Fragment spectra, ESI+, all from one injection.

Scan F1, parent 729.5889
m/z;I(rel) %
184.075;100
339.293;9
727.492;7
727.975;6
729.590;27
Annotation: sphingomyelin; SM 36:2;O2; C41H81N2O6P; [M+H]+. RT 682 s.
Fragment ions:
729.590: C41H82N2O6P+ precursor
184.075: C5H15NO4P+

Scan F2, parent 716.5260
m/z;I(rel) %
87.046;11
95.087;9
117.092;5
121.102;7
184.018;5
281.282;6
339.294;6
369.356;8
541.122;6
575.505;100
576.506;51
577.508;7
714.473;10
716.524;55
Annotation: Fragments are those of a phosphatidylethanolamine. Mass fits PE 34:2, C39H74NO8P, as [M+H]+. RT 682 s.
Fragment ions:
716.524: C39H75NO8P+ precursor
576.506: C36H66NO4+
575.505: C37H67O4+
369.356: C27H45+
339.294: C21H39O3+
184.018: C7H7NO3P+
121.102: C9H13+
117.092: C6H13O2+
95.087: C7H11+
87.046: C4H7O2+

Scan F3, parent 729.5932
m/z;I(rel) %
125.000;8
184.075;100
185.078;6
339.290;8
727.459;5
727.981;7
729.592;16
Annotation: Level 3: SM 36:2;O2 | C41H81N2O6P | [M+H]+. RT 681 s.
Fragment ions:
729.592: C41H82N2O6P+ precursor
339.290: C21H39O3+
184.075: C5H15NO4P+

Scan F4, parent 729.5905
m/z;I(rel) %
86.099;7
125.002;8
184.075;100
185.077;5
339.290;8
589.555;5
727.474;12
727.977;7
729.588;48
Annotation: [M+H]+ of SM 36:2;O2, C41H81N2O6P (rule-based lipid annotation). RT 685 s.
Fragment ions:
729.588: C41H82N2O6P+ precursor
339.290: C21H39O3+
184.075: C5H15NO4P+
125.002: C2H6O4P+

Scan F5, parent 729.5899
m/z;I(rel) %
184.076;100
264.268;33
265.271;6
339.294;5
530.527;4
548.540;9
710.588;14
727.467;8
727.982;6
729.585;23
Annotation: SM 36:2;O2, C41H81N2O6P, [M+H]+; sphingomyelin by its class-specific fragments. RT 686 s.

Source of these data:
Organism or sample type: Mus musculus
Mass spectrometer: Bruker impact HD (Q-TOF)
Time: embryonic day 17.5
Material: maternal brain
Data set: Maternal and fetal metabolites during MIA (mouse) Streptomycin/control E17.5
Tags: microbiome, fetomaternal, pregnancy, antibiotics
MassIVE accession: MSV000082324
